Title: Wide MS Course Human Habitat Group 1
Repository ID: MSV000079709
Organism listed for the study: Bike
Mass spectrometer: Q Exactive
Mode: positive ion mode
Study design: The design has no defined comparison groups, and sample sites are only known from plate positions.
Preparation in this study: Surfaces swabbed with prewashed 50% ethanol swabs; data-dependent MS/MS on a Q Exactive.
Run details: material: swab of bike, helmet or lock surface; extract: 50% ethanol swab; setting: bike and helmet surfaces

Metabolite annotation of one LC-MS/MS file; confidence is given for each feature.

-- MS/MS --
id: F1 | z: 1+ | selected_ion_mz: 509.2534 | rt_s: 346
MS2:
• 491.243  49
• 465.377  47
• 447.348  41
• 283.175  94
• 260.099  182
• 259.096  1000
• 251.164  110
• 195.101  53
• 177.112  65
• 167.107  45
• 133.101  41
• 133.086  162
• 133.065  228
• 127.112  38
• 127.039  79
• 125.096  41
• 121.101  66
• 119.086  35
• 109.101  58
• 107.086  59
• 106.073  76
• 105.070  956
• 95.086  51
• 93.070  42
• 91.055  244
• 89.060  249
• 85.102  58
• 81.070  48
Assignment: Formula only (level 4): ion C30H37O7+; adduct uncertain.
Fragment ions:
- 491.243 C30H35O6+ (H2O lost)
- 283.175 C12H27O7+
- 259.096 C15H15O4+
- 251.164 C15H23O3+
- 195.101 C11H15O3+
- 167.107 C10H15O2+
- 133.101 C10H13+
- 133.065 C9H9O+
- 127.039 C6H7O3+
- 109.101 C8H13+
- 107.086 C8H11+
- 105.070 C8H9+
- 95.086 C7H11+
- 93.070 C7H9+
- 91.055 C7H7+
- 85.102 C6H13+
- 81.070 C6H9+

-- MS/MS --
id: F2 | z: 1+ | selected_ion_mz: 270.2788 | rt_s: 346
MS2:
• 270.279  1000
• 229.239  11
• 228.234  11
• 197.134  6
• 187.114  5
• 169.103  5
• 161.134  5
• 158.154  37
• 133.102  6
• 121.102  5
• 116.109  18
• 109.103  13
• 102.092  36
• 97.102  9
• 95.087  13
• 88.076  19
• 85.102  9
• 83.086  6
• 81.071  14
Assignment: C17H36NO+; most likely C17H35NO as [M+H]+. No structure assigned.
Fragment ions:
- 270.279 C17H36NO+ precursor
- 158.154 C9H20NO+
- 102.092 C5H12NO+
- 97.102 C7H13+
- 88.076 C4H10NO+
- 83.086 C6H11+

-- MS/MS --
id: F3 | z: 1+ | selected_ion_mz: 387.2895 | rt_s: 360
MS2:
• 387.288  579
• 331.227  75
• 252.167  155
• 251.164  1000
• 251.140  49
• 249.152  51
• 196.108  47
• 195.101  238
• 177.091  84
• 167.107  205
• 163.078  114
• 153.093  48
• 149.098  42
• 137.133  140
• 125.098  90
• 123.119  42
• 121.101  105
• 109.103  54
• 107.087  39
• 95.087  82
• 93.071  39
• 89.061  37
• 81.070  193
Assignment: C25H39O3+; most likely C25H38O3 as [M+H]+. No structure assigned.
Ranked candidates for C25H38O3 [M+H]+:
- 15% CC(C)CC(CC1=CCC2CC1C2(C)C)C1C(=O)C(C)(C)C(=O)C(C)(C)C1=O
- 9% C=CC1(CCC=C(C)C)CC(CC(C)C)C2=C(O1)C(C)(C)C(=O)C(C)(C)C2=O
- 8% CC(C)CC1CC2(CCC3CC2C3(C)C)OC2=C1C(=O)C(C)(C)C(=O)C2(C)C
- 6% CC(C)CC1CC2(CC3CC(C2)C3(C)C)OC2=C1C(=O)C(C)(C)C(=O)C2(C)C
- 5% CC(C)CC1C2=C(OC3(C)C=CC(C(C)C)CC13)C(C)(C)C(=O)C(C)(C)C2=O
- 57% none of these
Fragment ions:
- 387.288 C25H39O3+ precursor
- 331.227 C21H31O3+ (C4H8 lost)
- 251.164 C15H23O3+
- 195.101 C11H15O3+
- 177.091 C11H13O2+
- 167.107 C10H15O2+
- 137.133 C10H17+
- 81.070 C6H9+

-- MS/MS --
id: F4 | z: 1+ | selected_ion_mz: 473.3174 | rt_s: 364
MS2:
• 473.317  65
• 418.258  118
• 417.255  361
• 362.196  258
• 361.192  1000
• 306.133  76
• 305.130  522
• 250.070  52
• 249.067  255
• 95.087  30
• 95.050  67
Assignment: C29H46O3P+; most likely C29H45O3P as [M+H]+. No structure assigned.
Ranked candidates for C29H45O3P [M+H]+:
- 25% CC(C)(C)c1ccc(OP(C)(=O)Oc2ccc(C(C)(C)C)cc2C(C)(C)C)c(C(C)(C)C)c1
- 14% bis(2,4-ditert-butylphenyl) methyl phosphite, COP(Oc1ccc(C(C)(C)C)cc1C(C)(C)C)Oc1ccc(C(C)(C)C)cc1C(C)(C)C
- 11% Cc1cc(C(C)(C)C)c(OP(O)Oc2ccc(C(C)(C)C)cc2C(C)(C)C)c(C(C)(C)C)c1
- 50% none of these
Fragment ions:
- 473.317 C29H46O3P+ precursor
- 417.255 C25H38O3P+ (C4H8 lost)
- 361.192 C21H30O3P+
- 305.130 C17H22O3P+
- 249.067 C13H14O3P+
